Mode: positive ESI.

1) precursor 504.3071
55.0551 : 4 C4H7+, 57.0344 : 4 C3H5O+, 57.0707 : 2, 59.0612 : 13, 62.0608 : 4
67.0550 : 20 C5H7+, 69.0706 : 8 C5H9+, 79.0550 : 8 C6H7+, 81.0706 : 21 C6H9+, 83.0863 : 5 C6H11+
86.0970 : 6, 91.0548 : 6 C7H7+, 93.0705 : 15 C7H9+, 95.0861 : 19 C7H11+, 97.1017 : 3
105.0701 : 4 C8H9+, 107.0861 : 9 C8H11+, 109.1017 : 6 C8H13+, 119.0861 : 4, 121.1015 : 8 C9H13+
129.0548 : 3, 133.1013 : 3, 135.1172 : 3, 145.1015 : 2, 332.2950 : 2
362.2783 : 3, 363.2893 : 100 C23H39O3+, 364.2925 : 18
Result: Lipid: LPE 20:3 (C25H46NO7P, [M+H]+). Double-bond position and branching are not determined. Observed at 1.4 min.

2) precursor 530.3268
55.0550 : 3, 57.0344 : 3, 57.0708 : 4 C4H9+, 59.0613 : 3, 67.0550 : 19 C5H7+
69.0707 : 8 C5H9+, 71.0863 : 3, 79.0549 : 12 C6H7+, 81.0706 : 18 C6H9+, 83.0863 : 5 C6H11+
85.1020 : 3, 91.0548 : 11 C7H7+, 93.0705 : 14 C7H9+, 95.0861 : 15 C7H11+, 105.0704 : 8 C8H9+
107.0860 : 7 C8H11+, 109.1016 : 5 C8H13+, 117.0704 : 2, 119.0859 : 8 C9H11+, 121.1014 : 7 C9H13+
131.0861 : 4, 133.1014 : 6 C10H13+, 135.1172 : 3, 147.1167 : 3, 388.2922 : 6
389.3050 : 100 C25H41O3+, 390.3083 : 17, 530.3214 : 3 C27H49NO7P+ (precursor)
Result: Lipid: LPE 22:4 (C27H48NO7P, [M+H]+). Observed at 1.5 min.

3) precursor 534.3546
59.0613 : 22, 60.0816 : 8 C3H10N+, 83.0499 : 6 C5H7O+, 86.0971 : 35 C5H12N+, 88.1126 : 7 C5H14N+
104.1075 : 25 C5H14NO+, 139.0156 : 27 C3H8O4P+, 184.0735 : 15 C5H15NO4P+, 198.0892 : 100 C6H17NO4P+, 199.0924 : 3
313.1205 : 5, 433.1780 : 5, 475.2210 : 6, 489.2429 : 6, 534.3616 : 40 C27H53NO7P+ (precursor)
Result: Likely formula C27H53NO7P ([M]+, ion C27H53NO7P+). Likely class: Glycerophospholipids. (p = 0.92). Observed at 1.3 min.
Possible structures for C27H53NO7P [M]+ (probability): 0.16 CCCCCC=CCC=CCCCCCCCC(=O)OCC(O)COP(=O)(OC)OCC[N+](C)(C)C (in silico); 0.04 CCCCCC=CCC=CCCCCCCCC(=O)OC(CO)COP(=O)(OC)OCC[N+](C)(C)C (in silico); 0.80 other

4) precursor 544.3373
59.0613 : 6, 60.0816 : 4, 67.0551 : 3, 69.0706 : 6, 71.0736 : 3
81.0705 : 4 C6H9+, 83.0862 : 4 C6H11+, 86.0971 : 33 C5H12N+, 95.0860 : 4 C7H11+, 97.1017 : 2 C7H13+
104.1075 : 100 C5H14NO+, 105.1109 : 3, 109.1014 : 2 C8H13+, 125.0002 : 4, 146.9819 : 42 C2H5NaO4P+
184.0734 : 47, 339.2893 : 19, 485.2644 : 51 C23H43NaO7P+ loss of C3H9N, 486.2680 : 9, 544.3382 : 81 C26H52NNaO7P+ (precursor)
Result: Level 3: C26H52NO7P | [M+Na]+ | LPC 18:1 or isomer. Class: lysophosphatidylcholine. Observed at 1.5 min.

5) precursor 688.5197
57.0707 : 9 C4H9+, 59.0612 : 3, 71.0863 : 8 C5H11+, 73.0656 : 2 C4H9O+, 83.0500 : 3
85.1019 : 9 C6H13+, 87.0448 : 14 C4H7O2+, 89.0603 : 100 C4H9O2+, 117.0914 : 3 C6H13O2+, 133.0861 : 55 C6H13O3+
177.1115 : 19, 184.0735 : 4, 221.1388 : 3 C10H21O5+, 257.2495 : 2 C16H33O2+, 265.1631 : 2
503.3067 : 32 C22H47O12+, 504.3132 : 4, 559.1447 : 3, 615.1964 : 3, 642.9880 : 2
671.2639 : 10, 671.4930 : 11 C34H71O12+ loss of NH3, 672.2712 : 3, 688.5189 : 42 C34H74NO12+ (precursor)
Result: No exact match. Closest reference: Polidocanol, CCCCCCCCCCCCOCCOCCOCCOCCOCCOCCOCCOCCOCCO ([M+NH4]+ 600.4681), shifted by +88.0524 (+C4H8O2). (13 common, 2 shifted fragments) So [M+NH4]+ of C34H70O12. Treat the relationship as a lead only. Observed at 1.5 min.

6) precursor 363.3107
57.0707 : 10 C4H9+, 59.0612 : 2, 71.0863 : 6 C5H11+, 89.0603 : 100, 90.0637 : 2
107.0708 : 7 C4H11O3+, 127.1121 : 2, 133.0861 : 34, 151.0968 : 16 C6H15O4+, 177.1127 : 9
195.1228 : 81 C8H19O5+, 196.1263 : 6, 201.1490 : 5, 219.0611 : 2, 327.2545 : 5
Result: Composition C20H43O5+; not identified further. Likely class: Organooxygen compounds. (p = 0.99). Observed at 1.6 min.

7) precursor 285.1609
57.0707 : 16 C4H9+, 91.0547 : 3, 95.0497 : 13, 147.1169 : 5 C11H15+, 173.0362 : 100 C7H10O3P+
174.0395 : 4, 229.0988 : 67 C11H18O3P+ loss of C4H8, 230.1021 : 4
Result: Likely formula C15H25O3P ([M+H]+, ion C15H26O3P+). Likely class: Benzene and substituted derivatives. (p = 0.98). Observed at 1.1 min.
Possible structures for C15H25O3P [M+H]+ (probability): 0.32 (2,4-ditert-butylphenoxy)-methylphosphinic acid, CC(C)(C)c1ccc(OP(C)(=O)O)c(C(C)(C)C)c1; 0.18 (2,4-ditert-butylphenyl) methyl hydrogen phosphite, COP(O)Oc1ccc(C(C)(C)C)cc1C(C)(C)C; 0.50 other

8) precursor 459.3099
57.0706 : 8 C4H9+, 59.0613 : 15, 71.0862 : 11 C5H11+, 74.0971 : 13, 85.1017 : 8 C6H13+
89.0603 : 9, 99.0446 : 13 C5H7O2+, 101.0603 : 10 C5H9O2+, 107.0860 : 8 C8H11+, 109.1016 : 12 C8H13+
115.0757 : 8 C6H11O2+, 119.0859 : 27 C9H11+, 121.1016 : 14 C9H13+, 133.1012 : 8 C10H13+, 145.1016 : 10 C11H13+
147.1173 : 12 C11H15+, 157.1015 : 27 C12H13+, 159.1167 : 23 C12H15+, 171.1169 : 10 C13H15+, 175.1122 : 9 C12H15O+
197.1328 : 5 C15H17+, 211.1485 : 7 C16H19+, 253.1950 : 66 C19H25+, 271.2054 : 100 C19H27O+, 272.2098 : 10
315.1802 : 8, 441.2998 : 15 C28H41O4+ loss of H2O, 459.3094 : 86 C28H43O5+ (precursor)
Result: Likely formula C28H42O5 ([M+H]+, ion C28H43O5+). (p = 0.98). Observed at 1.5 min.

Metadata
Organism: Homo sapiens
Preparation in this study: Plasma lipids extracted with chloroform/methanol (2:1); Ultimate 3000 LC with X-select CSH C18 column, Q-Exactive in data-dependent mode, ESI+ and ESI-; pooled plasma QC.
Material: plasma
Extract: chloroform/methanol (2:1)
Title: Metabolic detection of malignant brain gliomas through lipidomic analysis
